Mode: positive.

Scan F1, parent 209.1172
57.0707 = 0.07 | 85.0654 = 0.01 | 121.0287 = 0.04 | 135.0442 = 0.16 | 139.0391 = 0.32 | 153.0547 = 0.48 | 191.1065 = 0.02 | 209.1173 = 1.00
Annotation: Composition C12H17O3+; not identified further. tR 4.4 min.
Peak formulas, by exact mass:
  m/z 57.0707 C4H9+ loss of C8H8O3
  m/z 121.0287 C7H5O2+ loss of C5H12O
  m/z 135.0442 C8H7O2+ loss of C4H10O
  m/z 139.0391 C7H7O3+ loss of C5H10
  m/z 153.0547 C8H9O3+ loss of C4H8
  m/z 209.1173 precursor

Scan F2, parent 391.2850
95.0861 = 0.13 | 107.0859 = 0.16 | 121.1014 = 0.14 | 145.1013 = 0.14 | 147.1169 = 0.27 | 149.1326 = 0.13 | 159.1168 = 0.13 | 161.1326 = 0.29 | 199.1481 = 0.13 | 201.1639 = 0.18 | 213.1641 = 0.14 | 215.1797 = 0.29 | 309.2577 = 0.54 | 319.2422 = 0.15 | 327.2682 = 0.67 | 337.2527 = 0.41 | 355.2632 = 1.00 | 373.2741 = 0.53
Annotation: [M+H]+, C24H38O4, CC(CCC(=O)O)C1CCC2C3CCC4CC(O)CCC4(C)C3CC(=O)C12C, 12-Ketolithocholic acid [level 2]. (Steroids and steroid derivatives). tR 4.5 min.
Peak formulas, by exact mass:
  m/z 95.0861 C7H11+
  m/z 107.0859 C8H11+
  m/z 121.1014 C9H13+
  m/z 145.1013 C11H13+
  m/z 147.1169 C11H15+
  m/z 149.1326 C11H17+
  m/z 159.1168 C12H15+
  m/z 161.1326 C12H17+
  m/z 199.1481 C15H19+ loss of C9H20O4
  m/z 201.1639 C15H21+ loss of C9H18O4
  m/z 213.1641 C16H21+ loss of C8H18O4
  m/z 215.1797 C16H23+ loss of C8H16O4
  m/z 309.2577 C23H33+ loss of CH6O4
  m/z 319.2422 C24H31+ loss of H8O4
  m/z 327.2682 C23H35O+ loss of CH2O2 + H2O
  m/z 337.2527 C24H33O+ loss of 3 H2O
  m/z 355.2632 C24H35O2+ loss of 2 H2O
  m/z 373.2741 C24H37O3+ loss of H2O

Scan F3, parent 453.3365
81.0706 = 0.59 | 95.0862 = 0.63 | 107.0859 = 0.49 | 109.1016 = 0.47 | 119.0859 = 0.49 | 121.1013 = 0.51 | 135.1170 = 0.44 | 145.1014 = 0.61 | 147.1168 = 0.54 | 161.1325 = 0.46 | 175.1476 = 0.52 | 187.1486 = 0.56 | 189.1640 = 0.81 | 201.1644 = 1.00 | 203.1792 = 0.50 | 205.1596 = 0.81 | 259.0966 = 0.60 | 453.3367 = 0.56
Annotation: Composition C30H45O3+; not identified further. tR 4.5 min.
Peak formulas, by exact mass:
  m/z 81.0706 C6H9+
  m/z 95.0862 C7H11+
  m/z 107.0859 C8H11+
  m/z 109.1016 C8H13+
  m/z 119.0859 C9H11+
  m/z 121.1013 C9H13+
  m/z 135.1170 C10H15+
  m/z 145.1014 C11H13+
  m/z 147.1168 C11H15+
  m/z 161.1325 C12H17+
  m/z 175.1476 C13H19+
  m/z 187.1486 C14H19+
  m/z 189.1640 C14H21+
  m/z 201.1644 C15H21+
  m/z 203.1792 C15H23+
  m/z 205.1596 C14H21O+
  m/z 453.3367 precursor

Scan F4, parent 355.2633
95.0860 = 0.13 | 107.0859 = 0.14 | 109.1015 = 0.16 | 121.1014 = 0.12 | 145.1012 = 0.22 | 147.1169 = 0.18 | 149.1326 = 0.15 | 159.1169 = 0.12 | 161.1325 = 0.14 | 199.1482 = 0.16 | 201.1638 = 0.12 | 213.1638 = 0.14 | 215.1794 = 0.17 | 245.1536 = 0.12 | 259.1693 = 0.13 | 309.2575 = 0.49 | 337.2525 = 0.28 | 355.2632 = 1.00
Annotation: Composition C24H35O2+; not identified further. Likely class: Steroids and steroid derivatives. May be an in-source fragment. tR 4.5 min.
Peak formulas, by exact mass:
  m/z 95.0860 C7H11+
  m/z 107.0859 C8H11+
  m/z 109.1015 C8H13+
  m/z 121.1014 C9H13+
  m/z 145.1012 C11H13+
  m/z 147.1169 C11H15+
  m/z 149.1326 C11H17+
  m/z 159.1169 C12H15+ loss of C12H20O2
  m/z 161.1325 C12H17+ loss of C12H18O2
  m/z 199.1482 C15H19+ loss of C9H16O2
  m/z 201.1638 C15H21+ loss of C9H14O2
  m/z 213.1638 C16H21+ loss of C8H14O2
  m/z 215.1794 C16H23+ loss of C8H12O2
  m/z 245.1536 C16H21O2+ loss of C8H14
  m/z 259.1693 C17H23O2+ loss of C7H12
  m/z 309.2575 C23H33+ loss of CH2O2
  m/z 337.2525 C24H33O+ loss of H2O
  m/z 355.2632 precursor

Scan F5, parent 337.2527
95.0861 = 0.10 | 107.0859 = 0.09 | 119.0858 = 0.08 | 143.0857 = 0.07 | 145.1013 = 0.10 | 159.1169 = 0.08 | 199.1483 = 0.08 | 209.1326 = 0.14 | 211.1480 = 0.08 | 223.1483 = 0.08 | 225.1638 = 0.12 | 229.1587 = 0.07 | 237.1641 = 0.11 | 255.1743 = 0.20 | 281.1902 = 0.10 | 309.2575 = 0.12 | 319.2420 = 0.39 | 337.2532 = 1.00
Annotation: Composition C24H33O+; not identified further. tR 4.5 min.
Peak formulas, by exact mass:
  m/z 95.0861 C7H11+
  m/z 107.0859 C8H11+
  m/z 119.0858 C9H11+
  m/z 143.0857 C11H11+ loss of C13H22O
  m/z 145.1013 C11H13+ loss of C13H20O
  m/z 159.1169 C12H15+ loss of C12H18O
  m/z 199.1483 C15H19+ loss of C9H14O
  m/z 209.1326 C16H17+ loss of C8H16O
  m/z 211.1480 C16H19+ loss of C8H14O
  m/z 223.1483 C17H19+ loss of C7H14O
  m/z 225.1638 C17H21+ loss of C7H12O
  m/z 229.1587 C16H21O+ loss of C8H12
  m/z 237.1641 C18H21+ loss of C6H12O
  m/z 255.1743 C18H23O+ loss of C6H10
  m/z 281.1902 C20H25O+ loss of C4H8
  m/z 309.2575 C23H33+ loss of CO
  m/z 319.2420 C24H31+ loss of H2O
  m/z 337.2532 precursor

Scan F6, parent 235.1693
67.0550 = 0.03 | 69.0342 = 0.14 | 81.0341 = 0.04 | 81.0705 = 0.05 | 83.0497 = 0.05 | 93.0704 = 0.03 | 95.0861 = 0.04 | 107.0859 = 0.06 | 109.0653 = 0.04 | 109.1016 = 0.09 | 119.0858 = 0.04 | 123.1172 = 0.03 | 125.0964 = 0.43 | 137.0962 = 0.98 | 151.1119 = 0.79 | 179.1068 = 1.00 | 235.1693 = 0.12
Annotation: Composition C15H23O2+; not identified further. tR 4.5 min.
Peak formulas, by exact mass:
  m/z 69.0342 C4H5O+ loss of C11H18O
  m/z 81.0705 C6H9+ loss of C9H14O2
  m/z 83.0497 C5H7O+ loss of C10H16O
  m/z 95.0861 C7H11+ loss of C8H12O2
  m/z 107.0859 C8H11+ loss of C7H12O2
  m/z 109.1016 C8H13+ loss of C7H10O2
  m/z 125.0964 C8H13O+ loss of C7H10O
  m/z 137.0962 C9H13O+ loss of C6H10O
  m/z 151.1119 C10H15O+ loss of C5H8O
  m/z 179.1068 C11H15O2+ loss of C4H8
  m/z 235.1693 precursor

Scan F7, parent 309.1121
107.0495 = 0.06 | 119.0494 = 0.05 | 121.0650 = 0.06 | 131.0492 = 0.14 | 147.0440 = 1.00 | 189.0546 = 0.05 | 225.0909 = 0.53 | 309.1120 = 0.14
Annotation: Neutral formula C19H16O4 ([M+H]+); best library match Bisdemethoxycurcumin, SMILES O=C(C=Cc1ccc(O)cc1)CC(=O)C=Cc1ccc(O)cc1. The isomer 5-hydroxy-1,7-bis(4-hydroxyphenyl)hepta-1,4,6-trien-3-one (O=C(C=Cc1ccc(O)cc1)C=C(O)C=Cc1ccc(O)cc1) fits about as well. Compound class: Diarylheptanoids. tR 4.5 min.
Peak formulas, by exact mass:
  m/z 107.0495 C7H7O+
  m/z 119.0494 C8H7O+ loss of C11H10O3
  m/z 121.0650 C8H9O+ loss of C11H8O3
  m/z 131.0492 C9H7O+ loss of C10H10O3
  m/z 147.0440 C9H7O2+ loss of C10H10O2
  m/z 189.0546 C11H9O3+ loss of C8H8O
  m/z 225.0909 C15H13O2+ loss of C4H4O2
  m/z 309.1120 precursor

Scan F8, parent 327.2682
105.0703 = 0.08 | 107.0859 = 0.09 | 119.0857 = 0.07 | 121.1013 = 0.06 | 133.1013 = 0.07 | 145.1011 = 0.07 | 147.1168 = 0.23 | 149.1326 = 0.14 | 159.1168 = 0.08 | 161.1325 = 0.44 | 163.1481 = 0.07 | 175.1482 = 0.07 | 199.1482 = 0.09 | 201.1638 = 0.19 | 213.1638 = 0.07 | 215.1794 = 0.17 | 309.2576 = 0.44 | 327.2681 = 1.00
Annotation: Composition C23H35O+; not identified further. Likely class: Steroids and steroid derivatives. tR 4.5 min.
Peak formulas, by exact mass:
  m/z 105.0703 C8H9+
  m/z 107.0859 C8H11+
  m/z 119.0857 C9H11+
  m/z 121.1013 C9H13+
  m/z 133.1013 C10H13+ loss of C13H22O
  m/z 145.1011 C11H13+ loss of C12H22O
  m/z 147.1168 C11H15+ loss of C12H20O
  m/z 149.1326 C11H17+ loss of C12H18O
  m/z 159.1168 C12H15+ loss of C11H20O
  m/z 161.1325 C12H17+ loss of C11H18O
  m/z 163.1481 C12H19+ loss of C11H16O
  m/z 175.1482 C13H19+ loss of C10H16O
  m/z 199.1482 C15H19+ loss of C8H16O
  m/z 201.1638 C15H21+ loss of C8H14O
  m/z 213.1638 C16H21+ loss of C7H14O
  m/z 215.1794 C16H23+ loss of C7H12O
  m/z 309.2576 C23H33+ loss of H2O
  m/z 327.2681 precursor

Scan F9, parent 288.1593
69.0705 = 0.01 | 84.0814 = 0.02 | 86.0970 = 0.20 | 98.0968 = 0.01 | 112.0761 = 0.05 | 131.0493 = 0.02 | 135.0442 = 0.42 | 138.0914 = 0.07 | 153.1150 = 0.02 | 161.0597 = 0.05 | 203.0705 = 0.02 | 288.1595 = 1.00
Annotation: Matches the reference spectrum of Piperanine. Formula C17H21NO3, ion [M+H]+, structure O=C(C=CCCc1ccc2c(c1)OCO2)N1CCCCC1. Compound class: Organoheterocyclic compounds / Benzodioxoles. tR 4.5 min.
Peak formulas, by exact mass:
  m/z 69.0705 C5H9+
  m/z 84.0814 C5H10N+ tetrahydropyridinium (piperidine type)
  m/z 86.0970 C5H12N+
  m/z 98.0968 C6H12N+ loss of C11H10O3
  m/z 112.0761 C6H10NO+ loss of C11H12O2
  m/z 131.0493 C9H7O+ loss of C8H15NO2
  m/z 135.0442 C8H7O2+ methylenedioxybenzyl or methoxybenzoyl
  m/z 138.0914 C8H12NO+ loss of C9H10O2
  m/z 161.0597 C10H9O2+ loss of C7H13NO
  m/z 203.0705 C12H11O3+ loss of C5H11N
  m/z 288.1595 precursor

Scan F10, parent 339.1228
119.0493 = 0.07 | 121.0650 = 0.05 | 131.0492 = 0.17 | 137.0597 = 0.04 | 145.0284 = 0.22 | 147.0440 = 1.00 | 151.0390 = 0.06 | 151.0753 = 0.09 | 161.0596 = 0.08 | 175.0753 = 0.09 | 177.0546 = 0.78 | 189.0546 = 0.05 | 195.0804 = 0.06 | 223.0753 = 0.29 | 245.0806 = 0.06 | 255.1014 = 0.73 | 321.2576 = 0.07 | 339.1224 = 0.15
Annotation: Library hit: Demethoxycurcumin; C20H18O5; [M+H]+; COc1cc(C=CC(=O)CC(=O)C=Cc2ccc(O)cc2)ccc1O. tR 4.5 min.
Peak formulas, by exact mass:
  m/z 119.0493 C8H7O+
  m/z 121.0650 C8H9O+
  m/z 131.0492 C9H7O+
  m/z 137.0597 C8H9O2+
  m/z 145.0284 C9H5O2+ loss of C11H14O3
  m/z 147.0440 C9H7O2+ coumaroyl acylium
  m/z 151.0390 C8H7O3+ loss of C12H12O2
  m/z 151.0753 C9H11O2+ loss of C11H8O3
  m/z 161.0596 C10H9O2+ loss of C10H10O3
  m/z 175.0753 C11H11O2+ loss of C9H8O3
  m/z 177.0546 C10H9O3+ feruloyl acylium
  m/z 189.0546 C11H9O3+ loss of C9H10O2
  m/z 195.0804 C14H11O+ loss of C6H8O4
  m/z 223.0753 C15H11O2+ loss of C5H8O3
  m/z 255.1014 C16H15O3+ loss of C4H4O2
  m/z 339.1224 precursor

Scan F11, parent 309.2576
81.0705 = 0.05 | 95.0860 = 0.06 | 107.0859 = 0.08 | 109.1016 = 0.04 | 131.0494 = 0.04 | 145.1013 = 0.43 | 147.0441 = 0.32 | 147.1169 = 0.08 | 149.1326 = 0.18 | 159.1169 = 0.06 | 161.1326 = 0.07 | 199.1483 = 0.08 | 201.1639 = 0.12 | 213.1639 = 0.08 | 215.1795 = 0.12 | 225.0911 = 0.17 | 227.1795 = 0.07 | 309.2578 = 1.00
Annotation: Composition C23H33+; not identified further. May be an in-source fragment. tR 4.6 min.
Peak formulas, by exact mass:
  m/z 81.0705 C6H9+
  m/z 95.0860 C7H11+
  m/z 107.0859 C8H11+
  m/z 109.1016 C8H13+
  m/z 145.1013 C11H13+ loss of C12H20
  m/z 147.1169 C11H15+ loss of C12H18
  m/z 149.1326 C11H17+ loss of C12H16
  m/z 159.1169 C12H15+ loss of C11H18
  m/z 161.1326 C12H17+ loss of C11H16
  m/z 199.1483 C15H19+ loss of C8H14
  m/z 201.1639 C15H21+ loss of C8H12
  m/z 213.1639 C16H21+ loss of C7H12
  m/z 215.1795 C16H23+ loss of C7H10
  m/z 227.1795 C17H23+ loss of C6H10
  m/z 309.2578 precursor

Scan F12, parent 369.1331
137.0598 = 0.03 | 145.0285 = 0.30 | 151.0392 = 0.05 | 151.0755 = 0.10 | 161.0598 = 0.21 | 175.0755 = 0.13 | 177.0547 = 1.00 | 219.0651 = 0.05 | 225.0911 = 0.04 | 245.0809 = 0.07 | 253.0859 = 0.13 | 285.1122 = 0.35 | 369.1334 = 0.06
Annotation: Level 2: curcumin | C21H20O6 | [M+H]+ | COc1cc(C=CC(=O)CC(=O)C=Cc2ccc(O)c(OC)c2)ccc1O Ambiguous: COc1cc(C=CC(=O)C=C(O)C=Cc2ccc(O)c(OC)c2)ccc1O fits too. Belongs to Diarylheptanoids. tR 4.6 min.
Peak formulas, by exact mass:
  m/z 137.0598 C8H9O2+
  m/z 145.0285 C9H5O2+
  m/z 151.0392 C8H7O3+
  m/z 151.0755 C9H11O2+
  m/z 161.0598 C10H9O2+
  m/z 175.0755 C11H11O2+ loss of C10H10O4
  m/z 177.0547 C10H9O3+ loss of C11H12O3
  m/z 219.0651 C12H11O4+ loss of C9H10O2
  m/z 225.0911 C15H13O2+ loss of C6H8O4
  m/z 245.0809 C14H13O4+ loss of C7H8O2
  m/z 253.0859 C16H13O3+ loss of C5H8O3
  m/z 285.1122 C17H17O4+ loss of C4H4O2
  m/z 369.1334 precursor

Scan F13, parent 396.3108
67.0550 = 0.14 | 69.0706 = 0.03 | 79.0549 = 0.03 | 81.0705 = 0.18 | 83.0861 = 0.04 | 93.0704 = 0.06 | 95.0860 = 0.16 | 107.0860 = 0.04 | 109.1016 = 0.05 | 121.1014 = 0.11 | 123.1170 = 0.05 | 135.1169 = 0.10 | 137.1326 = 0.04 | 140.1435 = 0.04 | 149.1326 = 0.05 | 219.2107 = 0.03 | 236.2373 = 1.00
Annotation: Composition C23H42NO4+; not identified further. Likely class: Fatty Acyls. tR 4.6 min.
Peak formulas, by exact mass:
  m/z 67.0550 C5H7+
  m/z 81.0705 C6H9+
  m/z 93.0704 C7H9+
  m/z 95.0860 C7H11+
  m/z 109.1016 C8H13+
  m/z 121.1014 C9H13+
  m/z 123.1170 C9H15+
  m/z 135.1169 C10H15+
  m/z 137.1326 C10H17+
  m/z 140.1435 C9H18N+
  m/z 149.1326 C11H17+
  m/z 236.2373 C16H30N+ loss of C7H12O4

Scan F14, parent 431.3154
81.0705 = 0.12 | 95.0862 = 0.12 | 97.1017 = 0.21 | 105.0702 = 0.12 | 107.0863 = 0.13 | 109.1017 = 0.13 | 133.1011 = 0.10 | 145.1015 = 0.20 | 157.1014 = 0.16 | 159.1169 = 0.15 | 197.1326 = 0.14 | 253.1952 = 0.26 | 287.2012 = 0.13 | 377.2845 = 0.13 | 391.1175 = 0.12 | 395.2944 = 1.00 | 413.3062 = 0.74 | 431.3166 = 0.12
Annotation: Composition C27H43O4+; not identified further. tR 4.7 min.
Peak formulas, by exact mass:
  m/z 81.0705 C6H9+
  m/z 95.0862 C7H11+
  m/z 97.1017 C7H13+
  m/z 105.0702 C8H9+
  m/z 107.0863 C8H11+
  m/z 109.1017 C8H13+
  m/z 133.1011 C10H13+
  m/z 145.1015 C11H13+
  m/z 157.1014 C12H13+
  m/z 159.1169 C12H15+
  m/z 197.1326 C15H17+
  m/z 253.1952 C19H25+ loss of C8H18O4
  m/z 287.2012 C19H27O2+ loss of C8H16O2
  m/z 377.2845 C27H37O+ loss of 3 H2O
  m/z 395.2944 C27H39O2+ loss of 2 H2O
  m/z 413.3062 C27H41O3+ loss of H2O
  m/z 431.3166 precursor

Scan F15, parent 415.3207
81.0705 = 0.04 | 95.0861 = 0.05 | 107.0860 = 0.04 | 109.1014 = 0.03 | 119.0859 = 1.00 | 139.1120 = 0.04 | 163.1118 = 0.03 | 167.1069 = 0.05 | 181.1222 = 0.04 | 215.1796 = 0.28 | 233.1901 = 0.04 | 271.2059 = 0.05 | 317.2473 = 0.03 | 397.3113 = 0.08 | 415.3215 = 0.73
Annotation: Composition C27H43O3+; not identified further. tR 4.7 min.
Peak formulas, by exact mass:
  m/z 95.0861 C7H11+
  m/z 107.0860 C8H11+
  m/z 119.0859 C9H11+
  m/z 167.1069 C10H15O2+
  m/z 215.1796 C16H23+
  m/z 233.1901 C16H25O+ loss of C11H18O2
  m/z 271.2059 C19H27O+ loss of C8H16O2
  m/z 397.3113 C27H41O2+ loss of H2O
  m/z 415.3215 precursor

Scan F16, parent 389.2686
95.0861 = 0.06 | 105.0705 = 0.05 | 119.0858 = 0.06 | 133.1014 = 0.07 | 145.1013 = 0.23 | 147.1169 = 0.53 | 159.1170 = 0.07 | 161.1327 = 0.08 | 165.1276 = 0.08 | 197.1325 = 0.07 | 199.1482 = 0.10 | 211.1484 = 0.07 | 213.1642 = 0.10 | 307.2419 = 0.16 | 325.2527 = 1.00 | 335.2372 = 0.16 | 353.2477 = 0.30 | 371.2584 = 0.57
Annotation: Composition C24H37O4+; not identified further. Likely class: Steroids and steroid derivatives. tR 4.7 min.
Peak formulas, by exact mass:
  m/z 95.0861 C7H11+
  m/z 105.0705 C8H9+
  m/z 119.0858 C9H11+
  m/z 133.1014 C10H13+
  m/z 145.1013 C11H13+
  m/z 147.1169 C11H15+
  m/z 159.1170 C12H15+
  m/z 161.1327 C12H17+
  m/z 165.1276 C11H17O+
  m/z 197.1325 C15H17+ loss of C9H20O4
  m/z 199.1482 C15H19+ loss of C9H18O4
  m/z 211.1484 C16H19+ loss of C8H18O4
  m/z 213.1642 C16H21+ loss of C8H16O4
  m/z 307.2419 C23H31+ loss of CH6O4
  m/z 325.2527 C23H33O+ loss of CH2O2 + H2O
  m/z 335.2372 C24H31O+ loss of 3 H2O
  m/z 353.2477 C24H33O2+ loss of 2 H2O
  m/z 371.2584 C24H35O3+ loss of H2O

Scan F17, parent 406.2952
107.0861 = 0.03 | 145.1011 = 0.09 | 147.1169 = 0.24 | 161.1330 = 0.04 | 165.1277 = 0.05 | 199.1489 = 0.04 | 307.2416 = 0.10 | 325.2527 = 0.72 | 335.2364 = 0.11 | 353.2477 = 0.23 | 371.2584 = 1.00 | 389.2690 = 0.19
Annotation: Composition C24H40NO4+; not identified further. tR 4.7 min.
Peak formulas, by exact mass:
  m/z 145.1011 C11H13+
  m/z 147.1169 C11H15+
  m/z 165.1277 C11H17O+
  m/z 325.2527 C23H33O+ loss of CH7NO3
  m/z 353.2477 C24H33O2+ loss of 2 H2O + NH3
  m/z 371.2584 C24H35O3+ loss of H2O + NH3
  m/z 389.2690 C24H37O4+ loss of NH3

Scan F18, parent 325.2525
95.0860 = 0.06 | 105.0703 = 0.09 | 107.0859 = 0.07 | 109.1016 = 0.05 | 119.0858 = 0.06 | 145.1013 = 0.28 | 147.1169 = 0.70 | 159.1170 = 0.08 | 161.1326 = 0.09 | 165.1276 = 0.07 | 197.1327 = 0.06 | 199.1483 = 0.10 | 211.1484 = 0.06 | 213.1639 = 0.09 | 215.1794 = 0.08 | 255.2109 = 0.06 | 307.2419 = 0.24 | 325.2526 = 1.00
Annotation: Composition C23H33O+; not identified further. tR 4.7 min.
Peak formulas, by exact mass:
  m/z 95.0860 C7H11+
  m/z 105.0703 C8H9+
  m/z 107.0859 C8H11+
  m/z 109.1016 C8H13+
  m/z 119.0858 C9H11+
  m/z 145.1013 C11H13+ loss of C12H20O
  m/z 147.1169 C11H15+ loss of C12H18O
  m/z 159.1170 C12H15+ loss of C11H18O
  m/z 161.1326 C12H17+ loss of C11H16O
  m/z 165.1276 C11H17O+ loss of C12H16
  m/z 197.1327 C15H17+ loss of C8H16O
  m/z 199.1483 C15H19+ loss of C8H14O
  m/z 211.1484 C16H19+ loss of C7H14O
  m/z 213.1639 C16H21+ loss of C7H12O
  m/z 215.1794 C16H23+ loss of C7H10O
  m/z 255.2109 C19H27+ loss of C4H6O
  m/z 307.2419 C23H31+ loss of H2O
  m/z 325.2526 precursor

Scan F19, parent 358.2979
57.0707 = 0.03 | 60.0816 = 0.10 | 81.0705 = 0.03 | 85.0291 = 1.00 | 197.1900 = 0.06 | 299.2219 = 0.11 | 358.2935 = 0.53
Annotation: Not annotated. tR 4.7 min.

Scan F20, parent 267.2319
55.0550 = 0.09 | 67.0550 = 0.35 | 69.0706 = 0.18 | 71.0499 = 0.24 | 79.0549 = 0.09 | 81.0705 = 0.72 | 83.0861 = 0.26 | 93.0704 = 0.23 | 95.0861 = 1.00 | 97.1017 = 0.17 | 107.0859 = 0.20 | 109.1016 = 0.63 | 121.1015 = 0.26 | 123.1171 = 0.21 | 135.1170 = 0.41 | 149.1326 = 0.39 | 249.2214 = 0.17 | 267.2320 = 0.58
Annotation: Composition C17H31O2+; not identified further. tR 4.7 min.
Peak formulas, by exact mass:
  m/z 55.0550 C4H7+
  m/z 67.0550 C5H7+
  m/z 69.0706 C5H9+ loss of C12H22O2
  m/z 71.0499 C4H7O+ loss of C13H24O
  m/z 79.0549 C6H7+ loss of C11H24O2
  m/z 81.0705 C6H9+ loss of C11H22O2
  m/z 83.0861 C6H11+ loss of C11H20O2
  m/z 93.0704 C7H9+ loss of C10H22O2
  m/z 95.0861 C7H11+ loss of C10H20O2
  m/z 97.1017 C7H13+ loss of C10H18O2
  m/z 107.0859 C8H11+ loss of C9H20O2
  m/z 109.1016 C8H13+ loss of C9H18O2
  m/z 121.1015 C9H13+ loss of C8H18O2
  m/z 123.1171 C9H15+ loss of C8H16O2
  m/z 135.1170 C10H15+ loss of C7H16O2
  m/z 149.1326 C11H17+ loss of C6H14O2
  m/z 249.2214 C17H29O+ loss of H2O
  m/z 267.2320 precursor

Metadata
Organism: Homo sapiens
Instrument: Q Exactive
Time: visit T1
Treatment: anti-inflammatory diet
Clinical group: rheumatoid arthritis
Method: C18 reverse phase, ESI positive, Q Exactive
Extract: methanol-water (1:1)
Material: feces
Data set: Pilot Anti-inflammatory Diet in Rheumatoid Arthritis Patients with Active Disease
